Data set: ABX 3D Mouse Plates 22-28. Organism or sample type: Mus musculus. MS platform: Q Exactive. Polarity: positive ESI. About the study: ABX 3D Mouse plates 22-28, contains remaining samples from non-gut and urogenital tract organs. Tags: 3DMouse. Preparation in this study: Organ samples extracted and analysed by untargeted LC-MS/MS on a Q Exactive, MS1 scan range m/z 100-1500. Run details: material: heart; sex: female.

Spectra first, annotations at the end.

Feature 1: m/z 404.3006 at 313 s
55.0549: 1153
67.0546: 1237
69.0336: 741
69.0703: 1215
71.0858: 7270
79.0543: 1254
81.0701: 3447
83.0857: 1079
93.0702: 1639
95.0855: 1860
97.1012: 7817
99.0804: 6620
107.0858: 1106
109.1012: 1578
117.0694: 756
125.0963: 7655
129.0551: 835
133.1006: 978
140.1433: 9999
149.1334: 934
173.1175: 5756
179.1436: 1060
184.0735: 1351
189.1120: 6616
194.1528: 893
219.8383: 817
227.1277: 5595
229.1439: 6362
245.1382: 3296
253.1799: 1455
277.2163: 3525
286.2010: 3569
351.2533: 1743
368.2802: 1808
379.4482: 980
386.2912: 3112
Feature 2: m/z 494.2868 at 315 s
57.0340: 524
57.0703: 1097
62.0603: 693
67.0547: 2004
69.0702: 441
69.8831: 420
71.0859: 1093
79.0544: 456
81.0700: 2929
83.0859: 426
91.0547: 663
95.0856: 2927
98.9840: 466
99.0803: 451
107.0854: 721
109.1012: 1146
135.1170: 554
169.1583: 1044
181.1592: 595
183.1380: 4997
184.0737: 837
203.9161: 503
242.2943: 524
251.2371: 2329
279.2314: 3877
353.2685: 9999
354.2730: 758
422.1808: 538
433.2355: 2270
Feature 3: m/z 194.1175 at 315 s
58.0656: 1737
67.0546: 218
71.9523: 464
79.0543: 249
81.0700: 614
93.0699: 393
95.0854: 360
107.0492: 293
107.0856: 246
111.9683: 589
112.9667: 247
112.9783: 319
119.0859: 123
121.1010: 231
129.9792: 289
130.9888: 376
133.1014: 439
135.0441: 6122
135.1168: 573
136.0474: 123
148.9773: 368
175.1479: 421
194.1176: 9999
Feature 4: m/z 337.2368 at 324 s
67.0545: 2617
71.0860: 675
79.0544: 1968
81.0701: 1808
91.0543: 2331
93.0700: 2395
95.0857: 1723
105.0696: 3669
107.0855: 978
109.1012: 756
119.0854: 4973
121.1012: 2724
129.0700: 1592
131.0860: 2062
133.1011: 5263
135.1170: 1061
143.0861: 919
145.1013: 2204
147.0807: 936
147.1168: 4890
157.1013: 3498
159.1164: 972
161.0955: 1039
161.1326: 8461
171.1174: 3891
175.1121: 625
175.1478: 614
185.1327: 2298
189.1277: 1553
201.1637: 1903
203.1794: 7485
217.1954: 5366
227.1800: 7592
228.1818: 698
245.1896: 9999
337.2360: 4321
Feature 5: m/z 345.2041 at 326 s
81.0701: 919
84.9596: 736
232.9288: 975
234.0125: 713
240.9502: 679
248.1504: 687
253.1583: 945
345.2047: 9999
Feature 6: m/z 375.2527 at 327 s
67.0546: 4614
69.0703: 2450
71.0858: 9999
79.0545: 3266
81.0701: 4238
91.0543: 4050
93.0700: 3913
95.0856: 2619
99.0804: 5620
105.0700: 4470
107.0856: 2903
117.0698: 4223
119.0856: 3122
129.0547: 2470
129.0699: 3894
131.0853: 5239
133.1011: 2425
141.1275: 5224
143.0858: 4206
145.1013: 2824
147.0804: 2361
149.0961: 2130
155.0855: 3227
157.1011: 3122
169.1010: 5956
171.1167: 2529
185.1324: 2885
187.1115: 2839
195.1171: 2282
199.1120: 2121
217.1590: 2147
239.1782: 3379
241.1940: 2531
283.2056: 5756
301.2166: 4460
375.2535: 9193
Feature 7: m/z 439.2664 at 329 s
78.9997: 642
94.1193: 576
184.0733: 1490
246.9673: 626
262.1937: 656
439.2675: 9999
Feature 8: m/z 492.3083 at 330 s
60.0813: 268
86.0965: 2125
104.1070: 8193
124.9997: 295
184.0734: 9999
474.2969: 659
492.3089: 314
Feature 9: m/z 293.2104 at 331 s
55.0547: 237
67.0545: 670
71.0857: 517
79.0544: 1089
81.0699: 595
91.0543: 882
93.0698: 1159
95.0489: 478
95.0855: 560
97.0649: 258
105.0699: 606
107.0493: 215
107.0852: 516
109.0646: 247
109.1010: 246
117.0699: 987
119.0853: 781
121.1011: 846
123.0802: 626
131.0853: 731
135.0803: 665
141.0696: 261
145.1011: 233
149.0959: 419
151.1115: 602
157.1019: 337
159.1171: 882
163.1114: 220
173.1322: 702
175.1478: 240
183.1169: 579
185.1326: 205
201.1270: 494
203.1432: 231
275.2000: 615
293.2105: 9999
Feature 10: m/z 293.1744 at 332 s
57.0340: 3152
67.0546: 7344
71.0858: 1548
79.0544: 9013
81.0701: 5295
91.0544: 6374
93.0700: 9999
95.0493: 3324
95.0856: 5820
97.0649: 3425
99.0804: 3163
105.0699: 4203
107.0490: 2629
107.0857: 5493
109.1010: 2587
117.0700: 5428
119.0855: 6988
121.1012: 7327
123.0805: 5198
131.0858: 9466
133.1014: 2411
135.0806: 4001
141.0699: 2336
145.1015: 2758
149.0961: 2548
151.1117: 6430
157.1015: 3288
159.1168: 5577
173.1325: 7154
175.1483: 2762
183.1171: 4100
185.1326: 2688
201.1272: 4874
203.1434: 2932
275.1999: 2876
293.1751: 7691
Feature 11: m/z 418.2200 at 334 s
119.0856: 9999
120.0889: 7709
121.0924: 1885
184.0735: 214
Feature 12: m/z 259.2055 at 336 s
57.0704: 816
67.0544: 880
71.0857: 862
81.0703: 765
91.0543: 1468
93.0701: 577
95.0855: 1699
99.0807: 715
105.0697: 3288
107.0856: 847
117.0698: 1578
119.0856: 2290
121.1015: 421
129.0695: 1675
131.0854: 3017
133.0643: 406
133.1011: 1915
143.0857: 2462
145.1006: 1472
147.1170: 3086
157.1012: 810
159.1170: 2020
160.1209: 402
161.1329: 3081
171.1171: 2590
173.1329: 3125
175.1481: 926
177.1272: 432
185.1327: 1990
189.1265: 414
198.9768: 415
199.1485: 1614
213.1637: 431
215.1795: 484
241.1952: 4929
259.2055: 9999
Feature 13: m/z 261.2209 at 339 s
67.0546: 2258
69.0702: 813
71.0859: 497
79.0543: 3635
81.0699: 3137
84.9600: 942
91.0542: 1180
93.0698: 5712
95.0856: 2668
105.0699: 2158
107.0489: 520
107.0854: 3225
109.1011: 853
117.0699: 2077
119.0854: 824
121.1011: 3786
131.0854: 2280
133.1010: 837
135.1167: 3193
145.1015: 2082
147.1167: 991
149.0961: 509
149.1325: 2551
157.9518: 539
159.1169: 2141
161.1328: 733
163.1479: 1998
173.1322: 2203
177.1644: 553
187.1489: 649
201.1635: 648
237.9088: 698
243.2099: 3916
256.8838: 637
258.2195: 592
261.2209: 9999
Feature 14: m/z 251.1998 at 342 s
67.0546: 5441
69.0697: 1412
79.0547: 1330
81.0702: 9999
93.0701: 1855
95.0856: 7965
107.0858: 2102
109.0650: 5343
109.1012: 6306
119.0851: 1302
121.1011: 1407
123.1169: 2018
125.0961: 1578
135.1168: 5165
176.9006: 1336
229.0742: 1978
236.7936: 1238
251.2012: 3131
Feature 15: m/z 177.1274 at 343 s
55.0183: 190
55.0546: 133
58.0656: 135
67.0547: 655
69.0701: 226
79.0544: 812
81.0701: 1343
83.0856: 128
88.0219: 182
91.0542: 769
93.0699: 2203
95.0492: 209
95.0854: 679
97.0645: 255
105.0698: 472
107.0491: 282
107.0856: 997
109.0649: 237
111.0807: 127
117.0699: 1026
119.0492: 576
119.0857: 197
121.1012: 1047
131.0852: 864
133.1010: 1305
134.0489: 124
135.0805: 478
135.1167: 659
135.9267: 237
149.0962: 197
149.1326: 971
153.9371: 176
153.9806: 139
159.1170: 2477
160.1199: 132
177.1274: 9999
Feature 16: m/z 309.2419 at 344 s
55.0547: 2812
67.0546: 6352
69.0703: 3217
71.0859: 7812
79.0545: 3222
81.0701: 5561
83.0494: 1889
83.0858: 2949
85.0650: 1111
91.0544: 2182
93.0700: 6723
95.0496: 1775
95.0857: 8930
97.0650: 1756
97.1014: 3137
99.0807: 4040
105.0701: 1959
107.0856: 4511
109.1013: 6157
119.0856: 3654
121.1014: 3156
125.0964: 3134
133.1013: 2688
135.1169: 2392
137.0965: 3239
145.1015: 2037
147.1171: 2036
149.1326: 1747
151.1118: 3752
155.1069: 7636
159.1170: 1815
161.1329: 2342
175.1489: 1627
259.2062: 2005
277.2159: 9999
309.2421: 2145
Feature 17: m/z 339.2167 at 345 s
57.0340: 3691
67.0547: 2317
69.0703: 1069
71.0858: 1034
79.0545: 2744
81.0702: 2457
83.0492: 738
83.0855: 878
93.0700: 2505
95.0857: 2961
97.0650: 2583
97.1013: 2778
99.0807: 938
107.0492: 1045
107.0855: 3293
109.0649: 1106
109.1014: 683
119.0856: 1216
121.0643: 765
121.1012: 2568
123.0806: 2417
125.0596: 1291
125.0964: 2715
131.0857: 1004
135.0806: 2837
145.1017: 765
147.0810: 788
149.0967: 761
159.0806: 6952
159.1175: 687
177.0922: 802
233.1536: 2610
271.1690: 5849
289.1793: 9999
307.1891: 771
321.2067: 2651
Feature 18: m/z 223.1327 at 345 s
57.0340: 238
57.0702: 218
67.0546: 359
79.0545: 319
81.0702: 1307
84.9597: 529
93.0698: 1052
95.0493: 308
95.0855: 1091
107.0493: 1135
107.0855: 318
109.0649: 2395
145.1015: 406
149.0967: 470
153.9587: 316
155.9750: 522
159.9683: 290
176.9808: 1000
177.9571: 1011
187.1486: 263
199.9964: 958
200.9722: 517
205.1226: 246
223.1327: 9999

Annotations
1 (404.3006): Tentative composition C21H42NO6+.
Peak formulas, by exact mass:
- m/z 55.0549 C4H7+
- m/z 67.0546 C5H7+
- m/z 69.0336 C4H5O+
- m/z 69.0703 C5H9+
- m/z 71.0858 C5H11+
- m/z 79.0543 C6H7+
- m/z 81.0701 C6H9+
- m/z 83.0857 C6H11+
- m/z 93.0702 C7H9+
- m/z 95.0855 C7H11+
- m/z 97.1012 C7H13+
- m/z 99.0804 C6H11O+
- m/z 107.0858 C8H11+
- m/z 109.1012 C8H13+
- m/z 117.0694 C9H9+
- m/z 125.0963 C8H13O+
- m/z 129.0551 C6H9O3+
- m/z 133.1006 C10H13+
- m/z 140.1433 C9H18N+
- m/z 149.1334 C11H17+
- m/z 173.1175 C9H17O3+
- m/z 179.1436 C12H19O+
- m/z 184.0735 C9H12O4+•
- m/z 189.1120 C9H17O4+
- m/z 229.1439 C12H21O4+ (C9H21NO2 lost)
- m/z 245.1382 C12H21O5+ (C9H21NO lost)
- m/z 277.2163 C18H29O2+ (C3H13NO4 lost)
- m/z 286.2010 C15H28NO4+ (C6H14O2 lost)
- m/z 351.2533 C21H35O4+ (2 H2O + NH3 lost)
- m/z 368.2802 C21H38NO4+ (2 H2O lost)
- m/z 386.2912 C21H40NO5+ (H2O lost)
2 (494.2868): Ion formula C23H45NO8P+; adduct and structure open. Class: Glycerophospholipids.
Peak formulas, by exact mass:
- m/z 57.0340 C3H5O+
- m/z 57.0703 C4H9+
- m/z 62.0603 C2H8NO+
- m/z 67.0547 C5H7+
- m/z 69.0702 C5H9+
- m/z 71.0859 C5H11+
- m/z 79.0544 C6H7+
- m/z 81.0700 C6H9+
- m/z 83.0859 C6H11+
- m/z 91.0547 C7H7+
- m/z 95.0856 C7H11+
- m/z 98.9840 H4O4P+
- m/z 99.0803 C6H11O+
- m/z 107.0854 C8H11+
- m/z 109.1012 C8H13+
- m/z 135.1170 C10H15+
- m/z 169.1583 C11H21O+
- m/z 181.1592 C12H21O+
- m/z 183.1380 C11H19O2+
- m/z 184.0737 C5H15NO4P+
- m/z 251.2371 C17H31O+
- m/z 279.2314 C18H31O2+
- m/z 353.2685 C21H37O4+ (C2H8NO4P lost)
- m/z 433.2355 C21H38O7P+ (C2H7NO lost)
3 (194.1175): Ion formula C11H16NO2+; adduct and structure open.
Peak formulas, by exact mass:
- m/z 58.0656 C3H8N+ (C8H8O2 lost)
- m/z 79.0543 C6H7+ (C5H9NO2 lost)
- m/z 81.0700 C6H9+ (C5H7NO2 lost)
- m/z 93.0699 C7H9+ (C4H7NO2 lost)
- m/z 95.0854 C7H11+ (C4H5NO2 lost)
- m/z 107.0492 C7H7O+ (C4H9NO lost)
- m/z 107.0856 C8H11+ (C3H5NO2 lost)
- m/z 133.1014 C10H13+ (CH3NO2 lost)
- m/z 135.0441 C8H7O2+ (C3H9N lost)
- m/z 135.1168 C10H15+ (CHNO2 lost)
- m/z 194.1176 C11H16NO2+ precursor
Possible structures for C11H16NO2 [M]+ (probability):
- 0.30 (4-carboxyphenyl)methyl-trimethylazanium, C[N+](C)(C)Cc1ccc(C(=O)O)cc1
- 0.70 not listed
4 (337.2368): Ion formula C20H33O4+; adduct and structure open.
Peak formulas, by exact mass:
- m/z 67.0545 C5H7+
- m/z 71.0860 C5H11+
- m/z 79.0544 C6H7+
- m/z 81.0701 C6H9+
- m/z 91.0543 C7H7+
- m/z 93.0700 C7H9+
- m/z 95.0857 C7H11+
- m/z 105.0696 C8H9+
- m/z 107.0855 C8H11+
- m/z 109.1012 C8H13+
- m/z 119.0854 C9H11+
- m/z 121.1012 C9H13+
- m/z 129.0700 C10H9+
- m/z 131.0860 C10H11+
- m/z 133.1011 C10H13+
- m/z 135.1170 C10H15+
- m/z 143.0861 C11H11+ (C9H22O4 lost)
- m/z 145.1013 C11H13+ (C9H20O4 lost)
- m/z 147.0807 C10H11O+ (C10H22O3 lost)
- m/z 147.1168 C11H15+ (C9H18O4 lost)
- m/z 157.1013 C12H13+ (C8H20O4 lost)
- m/z 159.1164 C12H15+ (C8H18O4 lost)
- m/z 161.0955 C11H13O+ (C9H20O3 lost)
- m/z 161.1326 C12H17+ (C8H16O4 lost)
- m/z 171.1174 C13H15+ (C7H18O4 lost)
- m/z 175.1121 C12H15O+ (C8H18O3 lost)
- m/z 175.1478 C13H19+ (C7H14O4 lost)
- m/z 185.1327 C14H17+ (C6H16O4 lost)
- m/z 189.1277 C13H17O+ (C7H16O3 lost)
- m/z 201.1637 C15H21+ (C5H12O4 lost)
- m/z 203.1794 C15H23+ (C5H10O4 lost)
- m/z 217.1954 C16H25+ (C4H8O4 lost)
- m/z 227.1800 C17H23+ (C3H10O4 lost)
- m/z 245.1896 C17H25O+ (C3H8O3 lost)
- m/z 337.2360 C20H33O4+ precursor
5 (345.2041): Unknown.
6 (375.2527): Ion formula C23H35O4+; adduct and structure open.
Peak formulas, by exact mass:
- m/z 67.0546 C5H7+
- m/z 69.0703 C5H9+
- m/z 71.0858 C5H11+
- m/z 79.0545 C6H7+
- m/z 81.0701 C6H9+
- m/z 91.0543 C7H7+
- m/z 93.0700 C7H9+
- m/z 95.0856 C7H11+
- m/z 99.0804 C6H11O+
- m/z 105.0700 C8H9+
- m/z 107.0856 C8H11+
- m/z 117.0698 C9H9+
- m/z 119.0856 C9H11+
- m/z 129.0547 C6H9O3+
- m/z 129.0699 C10H9+
- m/z 131.0853 C10H11+
- m/z 133.1011 C10H13+
- m/z 141.1275 C9H17O+
- m/z 143.0858 C11H11+
- m/z 145.1013 C11H13+
- m/z 147.0804 C10H11O+
- m/z 149.0961 C10H13O+
- m/z 155.0855 C12H11+
- m/z 157.1011 C12H13+
- m/z 169.1010 C13H13+
- m/z 171.1167 C13H15+
- m/z 185.1324 C14H17+ (C9H18O4 lost)
- m/z 187.1115 C13H15O+ (C10H20O3 lost)
- m/z 195.1171 C15H15+ (C8H20O4 lost)
- m/z 199.1120 C14H15O+ (C9H20O3 lost)
- m/z 217.1590 C15H21O+ (C8H14O3 lost)
- m/z 283.2056 C20H27O+ (C3H8O3 lost)
- m/z 301.2166 C20H29O2+ (C3H6O2 lost)
- m/z 375.2535 C23H35O4+ precursor
7 (439.2664): Not annotated.
8 (492.3083): Fragments are those of a lysophosphatidylcholine. Mass fits LPC 16:2, C24H46NO7P, as [M+H]+.
Peak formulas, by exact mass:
- m/z 86.0965 C5H12N+
- m/z 104.1070 C5H14NO+
- m/z 184.0734 C5H15NO4P+
- m/z 474.2969 C24H45NO6P+ (H2O lost)
- m/z 492.3089 C24H47NO7P+ precursor
9 (293.2104): Ion formula C18H29O3+; adduct and structure open. Class: Fatty Acyls.
Peak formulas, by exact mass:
- m/z 55.0547 C4H7+
- m/z 67.0545 C5H7+
- m/z 71.0857 C5H11+
- m/z 79.0544 C6H7+
- m/z 81.0699 C6H9+
- m/z 91.0543 C7H7+
- m/z 93.0698 C7H9+
- m/z 95.0489 C6H7O+ (C12H22O2 lost)
- m/z 95.0855 C7H11+ (C11H18O3 lost)
- m/z 97.0649 C6H9O+ (C12H20O2 lost)
- m/z 105.0699 C8H9+ (C10H20O3 lost)
- m/z 107.0493 C7H7O+ (C11H22O2 lost)
- m/z 107.0852 C8H11+ (C10H18O3 lost)
- m/z 109.0646 C7H9O+ (C11H20O2 lost)
- m/z 109.1010 C8H13+ (C10H16O3 lost)
- m/z 117.0699 C9H9+ (C9H20O3 lost)
- m/z 119.0853 C9H11+ (C9H18O3 lost)
- m/z 121.1011 C9H13+ (C9H16O3 lost)
- m/z 123.0802 C8H11O+ (C10H18O2 lost)
- m/z 131.0853 C10H11+ (C8H18O3 lost)
- m/z 135.0803 C9H11O+ (C9H18O2 lost)
- m/z 141.0696 C11H9+ (C7H20O3 lost)
- m/z 145.1011 C11H13+ (C7H16O3 lost)
- m/z 149.0959 C10H13O+ (C8H16O2 lost)
- m/z 151.1115 C10H15O+ (C8H14O2 lost)
- m/z 157.1019 C12H13+ (C6H16O3 lost)
- m/z 159.1171 C12H15+ (C6H14O3 lost)
- m/z 163.1114 C11H15O+ (C7H14O2 lost)
- m/z 173.1322 C13H17+ (C5H12O3 lost)
- m/z 175.1478 C13H19+ (C5H10O3 lost)
- m/z 203.1432 C14H19O+ (C4H10O2 lost)
- m/z 275.2000 C18H27O2+ (H2O lost)
- m/z 293.2105 C18H29O3+ precursor
10 (293.1744): Ion formula C17H25O4+; adduct and structure open.
Peak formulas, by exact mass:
- m/z 57.0340 C3H5O+
- m/z 67.0546 C5H7+
- m/z 71.0858 C5H11+
- m/z 79.0544 C6H7+
- m/z 81.0701 C6H9+
- m/z 91.0544 C7H7+
- m/z 93.0700 C7H9+
- m/z 95.0493 C6H7O+ (C11H18O3 lost)
- m/z 95.0856 C7H11+ (C10H14O4 lost)
- m/z 97.0649 C6H9O+ (C11H16O3 lost)
- m/z 99.0804 C6H11O+ (C11H14O3 lost)
- m/z 105.0699 C8H9+ (C9H16O4 lost)
- m/z 107.0490 C7H7O+ (C10H18O3 lost)
- m/z 107.0857 C8H11+ (C9H14O4 lost)
- m/z 109.1010 C8H13+ (C9H12O4 lost)
- m/z 117.0700 C9H9+ (C8H16O4 lost)
- m/z 119.0855 C9H11+ (C8H14O4 lost)
- m/z 121.1012 C9H13+ (C8H12O4 lost)
- m/z 123.0805 C8H11O+ (C9H14O3 lost)
- m/z 131.0858 C10H11+ (C7H14O4 lost)
- m/z 133.1014 C10H13+ (C7H12O4 lost)
- m/z 135.0806 C9H11O+ (C8H14O3 lost)
- m/z 141.0699 C11H9+ (C6H16O4 lost)
- m/z 145.1015 C11H13+ (C6H12O4 lost)
- m/z 149.0961 C10H13O+ (C7H12O3 lost)
- m/z 151.1117 C10H15O+ (C7H10O3 lost)
- m/z 157.1015 C12H13+ (C5H12O4 lost)
- m/z 159.1168 C12H15+ (C5H10O4 lost)
- m/z 173.1325 C13H17+ (C4H8O4 lost)
- m/z 175.1483 C13H19+ (C4H6O4 lost)
- m/z 183.1171 C14H15+ (C3H10O4 lost)
- m/z 185.1326 C14H17+ (C3H8O4 lost)
- m/z 201.1272 C14H17O+ (C3H8O3 lost)
- m/z 203.1434 C14H19O+ (C3H6O3 lost)
- m/z 293.1751 C17H25O4+ precursor
11 (418.2200): No annotation.
12 (259.2055): Ion formula C18H27O+; adduct and structure open. Class: Fatty Acyls.
Peak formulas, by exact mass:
- m/z 57.0704 C4H9+
- m/z 67.0544 C5H7+ (C13H20O lost)
- m/z 71.0857 C5H11+ (C13H16O lost)
- m/z 81.0703 C6H9+ (C12H18O lost)
- m/z 91.0543 C7H7+ (C11H20O lost)
- m/z 93.0701 C7H9+ (C11H18O lost)
- m/z 95.0855 C7H11+ (C11H16O lost)
- m/z 99.0807 C6H11O+ (C12H16 lost)
- m/z 105.0697 C8H9+ (C10H18O lost)
- m/z 107.0856 C8H11+ (C10H16O lost)
- m/z 117.0698 C9H9+ (C9H18O lost)
- m/z 119.0856 C9H11+ (C9H16O lost)
- m/z 121.1015 C9H13+ (C9H14O lost)
- m/z 129.0695 C10H9+ (C8H18O lost)
- m/z 131.0854 C10H11+ (C8H16O lost)
- m/z 133.0643 C9H9O+ (C9H18 lost)
- m/z 133.1011 C10H13+ (C8H14O lost)
- m/z 143.0857 C11H11+ (C7H16O lost)
- m/z 145.1006 C11H13+ (C7H14O lost)
- m/z 147.1170 C11H15+ (C7H12O lost)
- m/z 157.1012 C12H13+ (C6H14O lost)
- m/z 159.1170 C12H15+ (C6H12O lost)
- m/z 161.1329 C12H17+ (C6H10O lost)
- m/z 171.1171 C13H15+ (C5H12O lost)
- m/z 173.1329 C13H17+ (C5H10O lost)
- m/z 175.1481 C13H19+ (C5H8O lost)
- m/z 177.1272 C12H17O+ (C6H10 lost)
- m/z 185.1327 C14H17+ (C4H10O lost)
- m/z 189.1265 C13H17O+ (C5H10 lost)
- m/z 199.1485 C15H19+ (C3H8O lost)
- m/z 213.1637 C16H21+ (C2H6O lost)
- m/z 215.1795 C16H23+ (C2H4O lost)
- m/z 241.1952 C18H25+ (H2O lost)
- m/z 259.2055 C18H27O+ precursor
13 (261.2209): Ion formula C18H29O+; adduct and structure open.
Peak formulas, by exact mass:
- m/z 67.0546 C5H7+ (C13H22O lost)
- m/z 69.0702 C5H9+ (C13H20O lost)
- m/z 71.0859 C5H11+ (C13H18O lost)
- m/z 79.0543 C6H7+ (C12H22O lost)
- m/z 81.0699 C6H9+ (C12H20O lost)
- m/z 91.0542 C7H7+ (C11H22O lost)
- m/z 93.0698 C7H9+ (C11H20O lost)
- m/z 95.0856 C7H11+ (C11H18O lost)
- m/z 105.0699 C8H9+ (C10H20O lost)
- m/z 107.0489 C7H7O+ (C11H22 lost)
- m/z 107.0854 C8H11+ (C10H18O lost)
- m/z 109.1011 C8H13+ (C10H16O lost)
- m/z 117.0699 C9H9+ (C9H20O lost)
- m/z 119.0854 C9H11+ (C9H18O lost)
- m/z 121.1011 C9H13+ (C9H16O lost)
- m/z 131.0854 C10H11+ (C8H18O lost)
- m/z 133.1010 C10H13+ (C8H16O lost)
- m/z 135.1167 C10H15+ (C8H14O lost)
- m/z 145.1015 C11H13+ (C7H16O lost)
- m/z 147.1167 C11H15+ (C7H14O lost)
- m/z 149.0961 C10H13O+ (C8H16 lost)
- m/z 149.1325 C11H17+ (C7H12O lost)
- m/z 159.1169 C12H15+ (C6H14O lost)
- m/z 161.1328 C12H17+ (C6H12O lost)
- m/z 163.1479 C12H19+ (C6H10O lost)
- m/z 173.1322 C13H17+ (C5H12O lost)
- m/z 177.1644 C13H21+ (C5H8O lost)
- m/z 187.1489 C14H19+ (C4H10O lost)
- m/z 201.1635 C15H21+ (C3H8O lost)
- m/z 243.2099 C18H27+ (H2O lost)
- m/z 261.2209 C18H29O+ precursor
14 (251.1998): Ion formula C16H27O2+; adduct and structure open. Class: Fatty Acyls.
Peak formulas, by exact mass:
- m/z 67.0546 C5H7+ (C11H20O2 lost)
- m/z 69.0697 C5H9+ (C11H18O2 lost)
- m/z 79.0547 C6H7+ (C10H20O2 lost)
- m/z 81.0702 C6H9+ (C10H18O2 lost)
- m/z 93.0701 C7H9+ (C9H18O2 lost)
- m/z 95.0856 C7H11+ (C9H16O2 lost)
- m/z 107.0858 C8H11+ (C8H16O2 lost)
- m/z 109.0650 C7H9O+ (C9H18O lost)
- m/z 109.1012 C8H13+ (C8H14O2 lost)
- m/z 119.0851 C9H11+ (C7H16O2 lost)
- m/z 121.1011 C9H13+ (C7H14O2 lost)
- m/z 123.1169 C9H15+ (C7H12O2 lost)
- m/z 125.0961 C8H13O+ (C8H14O lost)
- m/z 135.1168 C10H15+ (C6H12O2 lost)
- m/z 251.2012 C16H27O2+ precursor
15 (177.1274): Ion formula C12H17O+; adduct and structure open.
Peak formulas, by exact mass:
- m/z 55.0183 C3H3O+ (C9H14 lost)
- m/z 55.0546 C4H7+ (C8H10O lost)
- m/z 67.0547 C5H7+ (C7H10O lost)
- m/z 69.0701 C5H9+ (C7H8O lost)
- m/z 79.0544 C6H7+ (C6H10O lost)
- m/z 81.0701 C6H9+ (C6H8O lost)
- m/z 83.0856 C6H11+ (C6H6O lost)
- m/z 91.0542 C7H7+ (C5H10O lost)
- m/z 93.0699 C7H9+ (C5H8O lost)
- m/z 95.0492 C6H7O+ (C6H10 lost)
- m/z 95.0854 C7H11+ (C5H6O lost)
- m/z 97.0645 C6H9O+ (C6H8 lost)
- m/z 105.0698 C8H9+ (C4H8O lost)
- m/z 107.0491 C7H7O+ (C5H10 lost)
- m/z 107.0856 C8H11+ (C4H6O lost)
- m/z 109.0649 C7H9O+ (C5H8 lost)
- m/z 111.0807 C7H11O+ (C5H6 lost)
- m/z 117.0699 C9H9+ (C3H8O lost)
- m/z 119.0492 C8H7O+ (C4H10 lost)
- m/z 119.0857 C9H11+ (C3H6O lost)
- m/z 121.1012 C9H13+ (C3H4O lost)
- m/z 131.0852 C10H11+ (C2H6O lost)
- m/z 133.1010 C10H13+ (C2H4O lost)
- m/z 135.0805 C9H11O+ (C3H6 lost)
- m/z 135.1167 C10H15+ (C2H2O lost)
- m/z 149.0962 C10H13O+ (C2H4 lost)
- m/z 149.1326 C11H17+ (CO lost)
- m/z 159.1170 C12H15+ (H2O lost)
- m/z 177.1274 C12H17O+ precursor
16 (309.2419): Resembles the [M+H-H2O]+ spectrum of FA 18:1;O methyl ester (m/z 295.2632); the precursor differs by +O -H2. Ion formula C19H33O3+. Likely change: CH2 oxidized to a carbonyl. The scaffold is a hypothesis.
Peak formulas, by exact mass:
- m/z 55.0547 C4H7+
- m/z 67.0546 C5H7+
- m/z 69.0703 C5H9+
- m/z 71.0859 C5H11+
- m/z 79.0545 C6H7+
- m/z 81.0701 C6H9+
- m/z 83.0494 C5H7O+
- m/z 83.0858 C6H11+
- m/z 85.0650 C5H9O+
- m/z 91.0544 C7H7+
- m/z 93.0700 C7H9+
- m/z 95.0496 C6H7O+
- m/z 95.0857 C7H11+
- m/z 97.0650 C6H9O+
- m/z 97.1014 C7H13+
- m/z 99.0807 C6H11O+
- m/z 105.0701 C8H9+
- m/z 107.0856 C8H11+
- m/z 109.1013 C8H13+
- m/z 119.0856 C9H11+ (C10H22O3 lost)
- m/z 121.1014 C9H13+ (C10H20O3 lost)
- m/z 125.0964 C8H13O+ (C11H20O2 lost)
- m/z 133.1013 C10H13+ (C9H20O3 lost)
- m/z 135.1169 C10H15+ (C9H18O3 lost)
- m/z 137.0965 C9H13O+ (C10H20O2 lost)
- m/z 147.1171 C11H15+ (C8H18O3 lost)
- m/z 149.1326 C11H17+ (C8H16O3 lost)
- m/z 151.1118 C10H15O+ (C9H18O2 lost)
- m/z 161.1329 C12H17+ (C7H16O3 lost)
- m/z 175.1489 C13H19+ (C6H14O3 lost)
- m/z 259.2062 C18H27O+ (CH6O2 lost)
- m/z 277.2159 C18H29O2+ (CH4O lost)
- m/z 309.2421 C19H33O3+ precursor
17 (339.2167): Ion formula C19H31O5+; adduct and structure open.
Peak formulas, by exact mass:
- m/z 57.0340 C3H5O+
- m/z 67.0547 C5H7+
- m/z 69.0703 C5H9+
- m/z 71.0858 C5H11+
- m/z 79.0545 C6H7+
- m/z 81.0702 C6H9+
- m/z 83.0492 C5H7O+
- m/z 83.0855 C6H11+
- m/z 93.0700 C7H9+
- m/z 95.0857 C7H11+
- m/z 97.0650 C6H9O+
- m/z 97.1013 C7H13+
- m/z 99.0807 C6H11O+
- m/z 107.0492 C7H7O+
- m/z 107.0855 C8H11+
- m/z 109.0649 C7H9O+
- m/z 109.1014 C8H13+
- m/z 119.0856 C9H11+
- m/z 121.0643 C8H9O+
- m/z 121.1012 C9H13+
- m/z 123.0806 C8H11O+
- m/z 125.0596 C7H9O2+
- m/z 125.0964 C8H13O+
- m/z 131.0857 C10H11+
- m/z 135.0806 C9H11O+
- m/z 145.1017 C11H13+ (C8H18O5 lost)
- m/z 147.0810 C10H11O+ (C9H20O4 lost)
- m/z 149.0967 C10H13O+ (C9H18O4 lost)
- m/z 159.0806 C11H11O+ (C8H20O4 lost)
- m/z 159.1175 C12H15+ (C7H16O5 lost)
- m/z 233.1536 C15H21O2+ (C4H10O3 lost)
- m/z 271.1690 C18H23O2+ (CH8O3 lost)
- m/z 289.1793 C18H25O3+ (CH6O2 lost)
- m/z 321.2067 C19H29O4+ (H2O lost)
18 (223.1327): Ion formula C13H19O3+; adduct and structure open.
Peak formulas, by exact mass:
- m/z 57.0340 C3H5O+ (C10H14O2 lost)
- m/z 57.0702 C4H9+ (C9H10O3 lost)
- m/z 67.0546 C5H7+ (C8H12O3 lost)
- m/z 79.0545 C6H7+ (C7H12O3 lost)
- m/z 81.0702 C6H9+ (C7H10O3 lost)
- m/z 93.0698 C7H9+ (C6H10O3 lost)
- m/z 95.0493 C6H7O+ (C7H12O2 lost)
- m/z 95.0855 C7H11+ (C6H8O3 lost)
- m/z 107.0493 C7H7O+ (C6H12O2 lost)
- m/z 107.0855 C8H11+ (C5H8O3 lost)
- m/z 109.0649 C7H9O+ (C6H10O2 lost)
- m/z 145.1015 C11H13+ (C2H6O3 lost)
- m/z 149.0967 C10H13O+ (C3H6O2 lost)
- m/z 205.1226 C13H17O2+ (H2O lost)
- m/z 223.1327 C13H19O3+ precursor
Possible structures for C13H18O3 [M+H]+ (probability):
- 0.08 Methyl 3-epi-4,5-didehydrojasmonate, CCC=CCC1C(=O)C=CC1CC(=O)OC
- 0.92 not listed
